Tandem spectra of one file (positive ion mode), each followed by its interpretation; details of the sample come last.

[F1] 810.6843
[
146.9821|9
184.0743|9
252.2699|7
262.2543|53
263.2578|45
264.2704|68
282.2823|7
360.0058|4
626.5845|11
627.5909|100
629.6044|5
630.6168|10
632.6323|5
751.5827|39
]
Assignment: [M+H]+ of HexCer 42:2;O2, C48H91NO8 (rule-based lipid annotation). tR 23.3 min.
Peak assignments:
  252.2699 C17H34N+
  262.2543 C18H32N+
  629.6044 C46H77+

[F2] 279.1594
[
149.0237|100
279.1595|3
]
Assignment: Likely formula C16H22O4 ([M+H]+, ion C16H23O4+). Class: Benzene and substituted derivatives. tR 19.1 min.
Peak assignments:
  149.0237 C8H5O3+
  279.1595 precursor
Structure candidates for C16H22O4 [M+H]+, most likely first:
  Dibutyl phthalate, CCCCOC(=O)c1ccccc1C(=O)OCCCC, p=0.30
  Octyl hydrogen phthalate, CCCCCCCCOC(=O)c1ccccc1C(=O)O, p=0.07
  Diisobutyl phthalate, CC(C)COC(=O)c1ccccc1C(=O)OCC(C)C, p=0.07
  not listed, p=0.56

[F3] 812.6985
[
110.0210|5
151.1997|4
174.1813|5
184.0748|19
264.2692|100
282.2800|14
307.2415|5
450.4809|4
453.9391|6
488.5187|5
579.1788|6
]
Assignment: hexosylceramide; HexCer 18:1;O2/24:0; C48H93NO8; [M+H]+. tR 24.2 min.
Peak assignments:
  264.2692 C18H34N+
  282.2800 C18H36NO+
  488.5187 C34H66N+

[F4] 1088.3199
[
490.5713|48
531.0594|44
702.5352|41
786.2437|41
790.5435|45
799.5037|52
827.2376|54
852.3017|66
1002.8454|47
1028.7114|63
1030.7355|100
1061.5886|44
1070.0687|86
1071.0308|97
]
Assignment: Unassigned. tR 22.3 min.

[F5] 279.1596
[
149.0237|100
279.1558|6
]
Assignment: Likely formula C16H22O4 ([M+H]+, ion C16H23O4+). Class: Benzene and substituted derivatives. tR 16.6 min.
Peak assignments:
  149.0237 C8H5O3+
Structure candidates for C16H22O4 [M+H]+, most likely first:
  Dibutyl phthalate, CCCCOC(=O)c1ccccc1C(=O)OCCCC, p=0.47
  Diisobutyl phthalate, CC(C)COC(=O)c1ccccc1C(=O)OCC(C)C, p=0.08
  Octyl hydrogen phthalate, CCCCCCCCOC(=O)c1ccccc1C(=O)O, p=0.05
  not listed, p=0.40

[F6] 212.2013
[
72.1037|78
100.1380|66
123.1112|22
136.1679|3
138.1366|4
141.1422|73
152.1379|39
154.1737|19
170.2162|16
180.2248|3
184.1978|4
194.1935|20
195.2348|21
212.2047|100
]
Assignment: No annotation. tR 26.9 min.

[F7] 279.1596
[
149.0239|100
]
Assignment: Likely formula C16H22O4 ([M+H]+, ion C16H23O4+). Class: Benzene and substituted derivatives. tR 25.9 min.
Peak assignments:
  149.0239 C8H5O3+
Structure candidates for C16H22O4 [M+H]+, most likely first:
  Dibutyl phthalate, CCCCOC(=O)c1ccccc1C(=O)OCCCC, p=0.30
  Diisobutyl phthalate, CC(C)COC(=O)c1ccccc1C(=O)OCC(C)C, p=0.07
  Octyl hydrogen phthalate, CCCCCCCCOC(=O)c1ccccc1C(=O)O, p=0.07
  not listed, p=0.56

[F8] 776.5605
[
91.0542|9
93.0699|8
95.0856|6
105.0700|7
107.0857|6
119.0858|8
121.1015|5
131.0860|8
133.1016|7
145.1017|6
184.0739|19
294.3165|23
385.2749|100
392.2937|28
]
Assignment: Ion formula C45H79NO7P+; adduct and structure open. Class: Glycerophospholipids. tR 21.3 min.
Peak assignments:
  91.0542 C7H7+
  93.0699 C7H9+
  95.0856 C7H11+
  105.0700 C8H9+
  107.0857 C8H11+
  119.0858 C9H11+
  121.1015 C9H13+
  131.0860 C10H11+
  133.1016 C10H13+
  145.1017 C11H13+
  184.0739 C5H15NO4P+
  294.3165 C20H40N+
  385.2749 C25H37O3+
  392.2937 C20H43NO4P+

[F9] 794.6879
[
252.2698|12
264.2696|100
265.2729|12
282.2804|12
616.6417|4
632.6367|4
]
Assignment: Likely formula C48H93NO8 ([M+H-H2O]+, ion C48H92NO7+). Class: Sphingolipids. tR 24.3 min.
Peak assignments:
  252.2698 C17H34N+
  264.2696 C18H34N+
  282.2804 C18H36NO+
  616.6417 C42H82NO+

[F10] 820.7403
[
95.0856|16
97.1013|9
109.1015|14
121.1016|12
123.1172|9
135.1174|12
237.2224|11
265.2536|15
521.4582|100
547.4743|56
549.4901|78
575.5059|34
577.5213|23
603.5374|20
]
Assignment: Level 3: TG 48:2 | C51H94O6 | [M+NH4]+. tR 27.0 min.
Peak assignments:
  95.0856 C7H11+
  97.1013 C7H13+
  109.1015 C8H13+
  121.1016 C9H13+
  123.1172 C9H15+
  135.1174 C10H15+
  237.2224 C16H29O+
  265.2536 C18H33O+
  521.4582 C33H61O4+
  547.4743 C35H63O4+
  549.4901 C35H65O4+
  575.5059 C37H67O4+
  577.5213 C37H69O4+
  603.5374 C39H71O4+

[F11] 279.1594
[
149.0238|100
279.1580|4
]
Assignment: Likely formula C16H22O4 ([M+H]+, ion C16H23O4+). Class: Benzene and substituted derivatives. tR 21.0 min.
Peak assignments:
  149.0238 C8H5O3+
  279.1580 precursor
Structure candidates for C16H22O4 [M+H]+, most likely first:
  Dibutyl phthalate, CCCCOC(=O)c1ccccc1C(=O)OCCCC, p=0.30
  Octyl hydrogen phthalate, CCCCCCCCOC(=O)c1ccccc1C(=O)O, p=0.07
  Diisobutyl phthalate, CC(C)COC(=O)c1ccccc1C(=O)OCC(C)C, p=0.07
  not listed, p=0.56

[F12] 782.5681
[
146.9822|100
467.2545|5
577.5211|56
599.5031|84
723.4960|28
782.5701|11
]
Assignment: [M+Na]+ of PC 34:1, C42H82NO8P. tR 20.2 min.
Peak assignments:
  146.9822 C2H5NaO4P+
  467.2545 C23H41NaO6P+
  577.5211 C37H69O4+
  723.4960 C39H73NaO8P+ (loss of C3H9N)
  782.5701 precursor

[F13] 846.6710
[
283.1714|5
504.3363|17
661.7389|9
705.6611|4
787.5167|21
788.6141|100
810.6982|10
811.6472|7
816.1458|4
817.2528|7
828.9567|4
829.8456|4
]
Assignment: Unknown. tR 21.9 min.

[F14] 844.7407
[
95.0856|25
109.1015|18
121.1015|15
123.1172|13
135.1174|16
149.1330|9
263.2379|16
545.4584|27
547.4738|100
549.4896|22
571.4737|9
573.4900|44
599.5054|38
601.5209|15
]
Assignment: [M+NH4]+ of TG 50:4, C53H94O6 (rule-based lipid annotation). tR 26.6 min.
Peak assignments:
  95.0856 C7H11+
  109.1015 C8H13+
  121.1015 C9H13+
  123.1172 C9H15+
  135.1174 C10H15+
  149.1330 C11H17+
  263.2379 C18H31O+
  545.4584 C35H61O4+
  547.4738 C35H63O4+
  549.4896 C35H65O4+
  571.4737 C37H63O4+
  573.4900 C37H65O4+
  599.5054 C39H67O4+
  601.5209 C39H69O4+

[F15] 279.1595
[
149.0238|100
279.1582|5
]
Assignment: Likely formula C16H22O4 ([M+H]+, ion C16H23O4+). Class: Benzene and substituted derivatives. tR 20.6 min.
Peak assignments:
  149.0238 C8H5O3+
  279.1582 precursor
Structure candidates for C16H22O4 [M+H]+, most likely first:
  Dibutyl phthalate, CCCCOC(=O)c1ccccc1C(=O)OCCCC, p=0.47
  Diisobutyl phthalate, CC(C)COC(=O)c1ccccc1C(=O)OCC(C)C, p=0.08
  Octyl hydrogen phthalate, CCCCCCCCOC(=O)c1ccccc1C(=O)O, p=0.06
  not listed, p=0.39

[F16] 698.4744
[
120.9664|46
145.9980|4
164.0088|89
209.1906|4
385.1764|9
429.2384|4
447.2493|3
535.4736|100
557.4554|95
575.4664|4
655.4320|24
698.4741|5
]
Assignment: Likely formula C36H70NO8P ([M+Na]+, ion C36H70NNaO8P+). Class: Glycerophospholipids. tR 17.9 min.
Peak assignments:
  145.9980 C2H6NNaO3P+
  164.0088 C2H8NNaO4P+
  385.1764 C17H31NaO6P+
  429.2384 C20H39NaO6P+
  535.4736 C34H63O4+
  557.4554 C34H62NaO4+
  655.4320 C34H65NaO8P+ (loss of C2H5N)
  698.4741 precursor

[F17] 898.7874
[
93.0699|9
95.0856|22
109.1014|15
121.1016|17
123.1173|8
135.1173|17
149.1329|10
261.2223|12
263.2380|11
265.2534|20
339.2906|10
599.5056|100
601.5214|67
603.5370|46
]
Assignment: Lipid: TG 54:5 (C57H100O6, [M+NH4]+). tR 27.3 min.
Peak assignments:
  93.0699 C7H9+
  95.0856 C7H11+
  109.1014 C8H13+
  121.1016 C9H13+
  123.1173 C9H15+
  135.1173 C10H15+
  149.1329 C11H17+
  261.2223 C18H29O+
  263.2380 C18H31O+
  265.2534 C18H33O+
  339.2906 C21H39O3+
  599.5056 C39H67O4+
  601.5214 C39H69O4+
  603.5370 C39H71O4+

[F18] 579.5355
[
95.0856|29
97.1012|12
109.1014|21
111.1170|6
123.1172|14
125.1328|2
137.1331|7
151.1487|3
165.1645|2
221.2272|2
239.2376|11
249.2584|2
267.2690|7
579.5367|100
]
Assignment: Ion formula C37H71O4+; adduct and structure open. Class: Glycerolipids. tR 24.1 min.
Peak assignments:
  95.0856 C7H11+
  97.1012 C7H13+
  109.1014 C8H13+
  111.1170 C8H15+
  123.1172 C9H15+
  125.1328 C9H17+
  137.1331 C10H17+
  151.1487 C11H19+
  165.1645 C12H21+
  221.2272 C16H29+
  239.2376 C16H31O+
  249.2584 C18H33+
  267.2690 C18H35O+
  579.5367 precursor

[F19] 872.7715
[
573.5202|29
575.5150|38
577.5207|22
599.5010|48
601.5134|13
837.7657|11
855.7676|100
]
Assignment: Ion formula C55H102NO6+; adduct and structure open. Class: Glycerolipids. tR 27.2 min.
Peak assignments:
  577.5207 C37H69O4+
  855.7676 C55H101NO5+•

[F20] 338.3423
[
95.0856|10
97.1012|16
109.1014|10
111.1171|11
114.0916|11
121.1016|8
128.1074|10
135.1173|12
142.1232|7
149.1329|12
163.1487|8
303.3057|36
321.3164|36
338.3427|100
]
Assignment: FA 22:1 amide, C22H43NO, [M+H]+ (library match). (fatty acid amide). tR 17.2 min.
Peak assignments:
  97.1012 C7H13+
  109.1014 C8H13+
  111.1171 C8H15+
  114.0916 C6H12NO+
  121.1016 C9H13+
  128.1074 C7H14NO+
  135.1173 C10H15+
  142.1232 C8H16NO+
  149.1329 C11H17+
  163.1487 C12H19+
  303.3057 C22H39+ (loss of H2O + NH3)
  321.3164 C22H41O+ (loss of NH3)
  338.3427 precursor

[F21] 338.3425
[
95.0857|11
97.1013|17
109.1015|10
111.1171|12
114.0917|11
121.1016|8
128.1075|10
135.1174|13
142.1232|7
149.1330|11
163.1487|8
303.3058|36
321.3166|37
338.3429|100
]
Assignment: C22H43NO, seen as [M+H]+: FA 22:1 amide. Class: fatty acid amide. tR 16.7 min.
Peak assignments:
  97.1013 C7H13+
  109.1015 C8H13+
  111.1171 C8H15+
  114.0917 C6H12NO+
  121.1016 C9H13+
  128.1075 C7H14NO+
  135.1174 C10H15+
  142.1232 C8H16NO+
  149.1330 C11H17+
  163.1487 C12H19+
  303.3058 C22H39+ (loss of H2O + NH3)
  321.3166 C22H41O+ (loss of NH3)
  338.3429 precursor

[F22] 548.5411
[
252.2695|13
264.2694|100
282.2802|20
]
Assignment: Fragments are those of a ceramide. Mass fits Cer 18:1;O2/18:0, C36H71NO3, as [M+H-H2O]+. tR 22.3 min.
Peak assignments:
  252.2695 C17H34N+
  264.2694 C18H34N+
  282.2802 C18H36NO+

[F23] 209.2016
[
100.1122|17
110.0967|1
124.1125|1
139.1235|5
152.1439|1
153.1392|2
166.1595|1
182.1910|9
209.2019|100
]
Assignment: Likely formula C13H24N2 ([M+H]+, ion C13H25N2+). tR 26.1 min.
Peak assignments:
  100.1122 C6H14N+
  124.1125 C8H14N+ (loss of C5H11N)
  139.1235 C8H15N2+ (loss of C5H10)
  152.1439 C10H18N+ (loss of C3H7N)
  153.1392 C9H17N2+ (loss of C4H8)
  166.1595 C11H20N+ (loss of C2H5N)
  182.1910 C12H24N+ (loss of HCN)
  209.2019 precursor

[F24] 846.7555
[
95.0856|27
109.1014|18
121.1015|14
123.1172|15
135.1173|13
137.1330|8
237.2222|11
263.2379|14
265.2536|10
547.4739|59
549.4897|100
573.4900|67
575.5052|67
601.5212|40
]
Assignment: Level 3: TG 50:3 | C53H96O6 | [M+NH4]+. tR 27.2 min.
Peak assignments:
  95.0856 C7H11+
  109.1014 C8H13+
  121.1015 C9H13+
  123.1172 C9H15+
  135.1173 C10H15+
  137.1330 C10H17+
  237.2222 C16H29O+
  263.2379 C18H31O+
  265.2536 C18H33O+
  547.4739 C35H63O4+
  549.4897 C35H65O4+
  573.4900 C37H65O4+
  575.5052 C37H67O4+
  601.5212 C39H69O4+

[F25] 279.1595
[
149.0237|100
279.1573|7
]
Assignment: Likely formula C16H22O4 ([M+H]+, ion C16H23O4+). Class: Benzene and substituted derivatives. tR 17.5 min.
Peak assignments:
  149.0237 C8H5O3+
  279.1573 precursor
Structure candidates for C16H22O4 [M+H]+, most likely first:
  Dibutyl phthalate, CCCCOC(=O)c1ccccc1C(=O)OCCCC, p=0.47
  Diisobutyl phthalate, CC(C)COC(=O)c1ccccc1C(=O)OCC(C)C, p=0.07
  Octyl hydrogen phthalate, CCCCCCCCOC(=O)c1ccccc1C(=O)O, p=0.06
  not listed, p=0.40

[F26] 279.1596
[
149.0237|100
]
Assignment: Likely formula C16H22O4 ([M+H]+, ion C16H23O4+). Class: Benzene and substituted derivatives. tR 18.5 min.
Peak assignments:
  149.0237 C8H5O3+
Structure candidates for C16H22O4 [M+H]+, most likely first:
  Dibutyl phthalate, CCCCOC(=O)c1ccccc1C(=O)OCCCC, p=0.47
  Diisobutyl phthalate, CC(C)COC(=O)c1ccccc1C(=O)OCC(C)C, p=0.06
  Octyl hydrogen phthalate, CCCCCCCCOC(=O)c1ccccc1C(=O)O, p=0.05
  not listed, p=0.42

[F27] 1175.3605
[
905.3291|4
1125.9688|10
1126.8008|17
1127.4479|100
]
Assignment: Not annotated. tR 24.4 min.

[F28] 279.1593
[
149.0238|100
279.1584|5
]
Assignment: Likely formula C16H22O4 ([M+H]+, ion C16H23O4+). Class: Benzene and substituted derivatives. tR 18.8 min.
Peak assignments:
  149.0238 C8H5O3+
  279.1584 precursor
Structure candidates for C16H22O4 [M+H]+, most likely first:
  Dibutyl phthalate, CCCCOC(=O)c1ccccc1C(=O)OCCCC, p=0.30
  Octyl hydrogen phthalate, CCCCCCCCOC(=O)c1ccccc1C(=O)O, p=0.07
  Diisobutyl phthalate, CC(C)COC(=O)c1ccccc1C(=O)OCC(C)C, p=0.06
  not listed, p=0.57

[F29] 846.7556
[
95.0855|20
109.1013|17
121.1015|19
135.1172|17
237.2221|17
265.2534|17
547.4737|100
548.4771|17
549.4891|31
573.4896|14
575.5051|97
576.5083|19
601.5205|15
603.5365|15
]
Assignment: triacylglycerol; TG 50:3; C53H96O6; [M+NH4]+. tR 27.0 min.
Peak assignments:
  95.0855 C7H11+
  109.1013 C8H13+
  121.1015 C9H13+
  135.1172 C10H15+
  237.2221 C16H29O+
  265.2534 C18H33O+
  547.4737 C35H63O4+
  549.4891 C35H65O4+
  573.4896 C37H65O4+
  575.5051 C37H67O4+
  601.5205 C39H69O4+
  603.5365 C39H71O4+

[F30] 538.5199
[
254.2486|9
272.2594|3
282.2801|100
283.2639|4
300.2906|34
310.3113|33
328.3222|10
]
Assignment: Likely formula C34H67NO3 ([M+H]+, ion C34H68NO3+). Class: Fatty Acyls. tR 22.1 min.
Peak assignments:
  254.2486 C16H32NO+
  282.2801 C18H36NO+
  300.2906 C18H38NO2+
  310.3113 C20H40NO+
  328.3222 C20H42NO2+
Structure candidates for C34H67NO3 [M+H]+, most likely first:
  2-(hexadecanoylamino)ethyl hexadecanoate, CCCCCCCCCCCCCCCC(=O)NCCOC(=O)CCCCCCCCCCCCCCC, p=0.25
  N-hexadecanoyl-N-(2-hydroxyethyl)hexadecanamide, CCCCCCCCCCCCCCCC(=O)N(CCO)C(=O)CCCCCCCCCCCCCCC, p=0.06
  not listed, p=0.69

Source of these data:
Mass spectrometer: LTQ Velos ETD
Method: LC-MS/MS lipidomics, positive mode
Run type: pooled QC
Title: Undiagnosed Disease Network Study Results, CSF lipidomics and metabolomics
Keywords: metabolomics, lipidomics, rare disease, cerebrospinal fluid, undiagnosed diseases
